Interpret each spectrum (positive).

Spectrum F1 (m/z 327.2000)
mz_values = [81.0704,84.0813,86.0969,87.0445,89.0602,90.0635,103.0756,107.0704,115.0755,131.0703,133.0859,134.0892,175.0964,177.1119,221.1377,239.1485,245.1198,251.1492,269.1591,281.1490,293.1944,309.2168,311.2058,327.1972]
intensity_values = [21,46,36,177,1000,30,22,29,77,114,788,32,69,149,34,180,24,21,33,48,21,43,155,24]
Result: Composition C14H31O8+; not identified further. Class: Organooxygen compounds. Confidence 1.00. Observed at 2.2 min.
Annotated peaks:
- 87.0445: C4H7O2+
- 89.0602: C4H9O2+
- 115.0755: C6H11O2+
- 131.0703: C6H11O3+
- 175.0964: C8H15O4+
- 177.1119: C8H17O4+
- 239.1485: C10H23O6+

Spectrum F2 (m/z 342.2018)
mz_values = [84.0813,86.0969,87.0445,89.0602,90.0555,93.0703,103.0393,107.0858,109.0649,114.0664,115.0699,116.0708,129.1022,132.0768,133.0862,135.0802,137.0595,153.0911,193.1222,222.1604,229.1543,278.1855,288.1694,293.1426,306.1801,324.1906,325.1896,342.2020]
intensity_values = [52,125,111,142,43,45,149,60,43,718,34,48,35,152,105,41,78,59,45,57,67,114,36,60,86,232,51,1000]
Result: Formula only (level 4): C16H27N3O5, [M+H]+. Observed at 2.2 min.
Annotated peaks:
- 84.0813: C5H10N+
- 86.0969: C5H12N+
- 87.0445: C4H7O2+
- 89.0602: C4H9O2+
- 90.0555: C3H8NO2+
- 93.0703: C7H9+
- 103.0393: C4H7O3+
- 107.0858: C8H11+
- 109.0649: C7H9O+
- 114.0664: C4H8N3O+
- 129.1022: C6H13N2O+
- 132.0768: C4H10N3O2+
- 135.0802: C9H11O+
- 137.0595: C8H9O2+
- 153.0911: C9H13O2+
- 193.1222: C12H17O2+
- 222.1604: C12H20N3O+
- 229.1543: C11H21N2O3+
- 278.1855: C15H24N3O2+
- 288.1694: C16H22N3O2+
- 306.1801: C16H24N3O3+
- 324.1906: C16H26N3O4+
- 342.2020: C16H28N3O5+ precursor

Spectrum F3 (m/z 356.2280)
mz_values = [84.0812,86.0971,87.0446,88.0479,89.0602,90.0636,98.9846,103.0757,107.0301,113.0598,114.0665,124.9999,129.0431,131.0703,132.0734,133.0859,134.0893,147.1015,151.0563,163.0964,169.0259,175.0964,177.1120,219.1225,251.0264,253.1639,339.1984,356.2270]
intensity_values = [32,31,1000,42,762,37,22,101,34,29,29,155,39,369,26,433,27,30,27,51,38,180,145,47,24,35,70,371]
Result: Ion C15H34NO8+, likely [M+NH4]+ of C15H30O8; structure open. Confidence 0.91. Observed at 2.3 min.
Possible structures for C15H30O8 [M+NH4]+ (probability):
- COCCOCCOCCOCCOCCOCCC(=O)OC (40%)
- COCCOCCOCCOCCOCCOCCOCC=O (4%)
- other (56%)
Annotated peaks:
- 87.0446: C4H7O2+
- 89.0602: C4H9O2+
- 103.0757: C5H11O2+
- 131.0703: C6H11O3+
- 163.0964: C7H15O4+
- 175.0964: C8H15O4+
- 177.1120: C8H17O4+
- 356.2270: C15H34NO8+ precursor

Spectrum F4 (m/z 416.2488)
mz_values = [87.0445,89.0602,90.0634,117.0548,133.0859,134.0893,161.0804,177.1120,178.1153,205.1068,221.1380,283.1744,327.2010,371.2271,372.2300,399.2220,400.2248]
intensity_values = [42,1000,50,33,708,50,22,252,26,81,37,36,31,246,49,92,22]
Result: Ion C17H38NO10+, likely [M+NH4]+ of C17H34O10; structure open. Confidence 0.93. Observed at 2.3 min.
Possible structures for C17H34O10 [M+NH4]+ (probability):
- O=COCCOCCOCCOCCOCCOCCOCCOCCO (in silico) (20%)
- other (80%)
Annotated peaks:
- 87.0445: C4H7O2+
- 89.0602: C4H9O2+
- 177.1120: C8H17O4+
- 205.1068: C9H17O5+
- 371.2271: C16H35O9+
- 399.2220: C17H35O10+

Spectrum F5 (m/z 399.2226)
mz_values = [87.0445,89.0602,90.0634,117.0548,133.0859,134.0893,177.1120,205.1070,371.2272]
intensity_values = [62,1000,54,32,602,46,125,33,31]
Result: Ion C17H35O10+, likely [M+H]+ of C17H34O10; structure open. Confidence 0.96. Observed at 2.3 min.
Possible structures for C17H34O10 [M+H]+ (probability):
- O=COCCOCCOCCOCCOCCOCCOCCOCCO (in silico) (18%)
- O=C(O)CCOCCOCCOCCOCCOCCOCCOCCO (9%)
- other (73%)
Annotated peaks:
- 87.0445: C4H7O2+
- 89.0602: C4H9O2+
- 177.1120: C8H17O4+

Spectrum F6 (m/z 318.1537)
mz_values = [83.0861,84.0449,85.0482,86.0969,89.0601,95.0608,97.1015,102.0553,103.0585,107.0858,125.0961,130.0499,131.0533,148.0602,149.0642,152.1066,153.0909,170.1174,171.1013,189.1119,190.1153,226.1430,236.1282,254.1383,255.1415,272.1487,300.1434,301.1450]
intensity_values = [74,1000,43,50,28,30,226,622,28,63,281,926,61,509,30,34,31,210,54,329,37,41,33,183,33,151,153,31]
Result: Ion C14H24NO7+, likely [M+H]+ of C14H23NO7; structure open. Class: Carboxylic acids and derivatives. Confidence 1.00. Observed at 2.3 min.
Possible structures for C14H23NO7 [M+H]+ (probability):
- O=C(O)CCCCCCCC(=O)NC(CCC(=O)O)C(=O)O (in silico) (22%)
- other (78%)
Annotated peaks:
- 83.0861: C6H11+
- 84.0449: C4H6NO+
- 86.0969: C5H12N+
- 97.1015: C7H13+
- 102.0553: C4H8NO2+
- 107.0858: C8H11+
- 125.0961: C8H13O+
- 130.0499: C5H8NO3+
- 148.0602: C5H10NO4+
- 170.1174: C9H16NO2+
- 171.1013: C9H15O3+
- 189.1119: C9H17O4+
- 226.1430: C12H20NO3+
- 254.1383: C13H20NO4+
- 272.1487: C13H22NO5+
- 300.1434: C14H22NO6+

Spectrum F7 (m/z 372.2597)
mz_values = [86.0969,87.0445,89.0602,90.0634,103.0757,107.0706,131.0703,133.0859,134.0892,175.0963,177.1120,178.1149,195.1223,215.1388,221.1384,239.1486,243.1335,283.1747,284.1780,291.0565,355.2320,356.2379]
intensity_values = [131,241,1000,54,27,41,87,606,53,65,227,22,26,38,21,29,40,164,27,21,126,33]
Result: Ion C16H38NO8+, likely [M+NH4]+ of C16H34O8; structure open. Class: Organooxygen compounds. Confidence 0.93. Observed at 2.3 min.
Annotated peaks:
- 87.0445: C4H7O2+
- 89.0602: C4H9O2+
- 107.0706: C4H11O3+
- 131.0703: C6H11O3+
- 175.0963: C8H15O4+
- 177.1120: C8H17O4+
- 283.1747: C12H27O7+
- 355.2320: C16H35O8+

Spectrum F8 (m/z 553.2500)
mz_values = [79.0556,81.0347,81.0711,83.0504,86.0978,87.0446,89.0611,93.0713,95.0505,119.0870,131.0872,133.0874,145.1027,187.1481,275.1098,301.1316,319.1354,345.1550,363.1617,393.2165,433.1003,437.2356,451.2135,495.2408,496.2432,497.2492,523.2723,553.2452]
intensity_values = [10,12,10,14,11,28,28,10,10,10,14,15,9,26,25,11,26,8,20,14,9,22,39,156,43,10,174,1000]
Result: Not annotated. Observed at 2.4 min.

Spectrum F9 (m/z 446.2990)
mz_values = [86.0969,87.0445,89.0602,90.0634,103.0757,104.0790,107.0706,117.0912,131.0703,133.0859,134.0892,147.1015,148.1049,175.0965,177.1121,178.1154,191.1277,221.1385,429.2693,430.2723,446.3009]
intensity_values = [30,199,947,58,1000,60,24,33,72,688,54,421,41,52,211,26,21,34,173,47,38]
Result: Ion C19H44NO10+, likely [M+NH4]+ of C19H40O10; structure open. Class: Organooxygen compounds. Confidence 0.99. Observed at 2.4 min.
Possible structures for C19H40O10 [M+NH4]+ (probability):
- nonaethylene glycol monomethyl ether, COCCOCCOCCOCCOCCOCCOCCOCCOCCO (50%)
- other (50%)
Annotated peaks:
- 87.0445: C4H7O2+
- 89.0602: C4H9O2+
- 103.0757: C5H11O2+
- 131.0703: C6H11O3+
- 147.1015: C7H15O3+
- 175.0965: C8H15O4+
- 177.1121: C8H17O4+
- 429.2693: C19H41O10+
- 446.3009: C19H44NO10+ precursor

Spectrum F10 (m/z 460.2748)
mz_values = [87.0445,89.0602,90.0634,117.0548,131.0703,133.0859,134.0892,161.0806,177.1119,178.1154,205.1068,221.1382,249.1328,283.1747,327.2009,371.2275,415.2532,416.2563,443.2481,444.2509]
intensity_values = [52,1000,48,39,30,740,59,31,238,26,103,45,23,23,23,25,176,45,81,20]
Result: Ion C19H42NO11+, likely [M+NH4]+ of C19H38O11; structure open. Class: Carboxylic acids and derivatives. Confidence 0.94. Observed at 2.4 min.
Possible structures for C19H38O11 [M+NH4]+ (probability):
- O=COCCOCCOCCOCCOCCOCCOCCOCCOCCO (in silico) (18%)
- O=C(O)CCOCCOCCOCCOCCOCCOCCOCCOCCO (12%)
- other (70%)
Annotated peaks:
- 87.0445: C4H7O2+
- 89.0602: C4H9O2+
- 177.1119: C8H17O4+
- 205.1068: C9H17O5+
- 221.1382: C10H21O5+
- 415.2532: C18H39O10+
- 443.2481: C19H39O11+

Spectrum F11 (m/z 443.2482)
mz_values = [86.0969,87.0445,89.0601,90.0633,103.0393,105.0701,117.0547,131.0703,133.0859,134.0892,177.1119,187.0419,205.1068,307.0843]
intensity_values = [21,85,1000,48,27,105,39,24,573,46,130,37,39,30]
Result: Ion C19H39O11+, likely [M+H]+ of C19H38O11; structure open. Class: Carboxylic acids and derivatives. Confidence 0.98. Observed at 2.4 min.
Possible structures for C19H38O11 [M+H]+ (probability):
- O=C(O)CCOCCOCCOCCOCCOCCOCCOCCOCCO (17%)
- O=COCCOCCOCCOCCOCCOCCOCCOCCOCCO (in silico) (14%)
- COC(=O)COCCOCCOCCOCCOCCOCCOCCOCCO (3%)
- other (66%)
Annotated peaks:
- 87.0445: C4H7O2+
- 89.0601: C4H9O2+
- 105.0701: C8H9+
- 177.1119: C8H17O4+

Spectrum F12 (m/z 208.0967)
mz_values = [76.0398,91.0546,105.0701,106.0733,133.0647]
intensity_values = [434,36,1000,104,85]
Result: Phenylpropionylglycine, C11H13NO3, [M+H]+, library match (level 2). SMILES c1ccc(CCC(=O)NCC(=O)O)cc1. Compound class: Organic acids and derivatives > Carboxylic acids and derivatives. Observed at 2.4 min.
Annotated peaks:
- 76.0398: C2H6NO2+
- 91.0546: C7H7+ benzyl/tropylium
- 105.0701: C8H9+ from *CCc1ccccc1
- 133.0647: C9H9O+ from *C(=O)CCc1ccccc1

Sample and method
Organism: Homo sapiens
Mass spectrometer: Q Exactive
Preparation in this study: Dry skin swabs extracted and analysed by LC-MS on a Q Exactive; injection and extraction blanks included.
Material: skin swab, left hip (dry swab)
Time: 14 days since placement
Clinical group: post rupture
Project: Swabs from Forensics Body Decomposition Project
Keywords: Corpse, Swab, Decomposition
Accession: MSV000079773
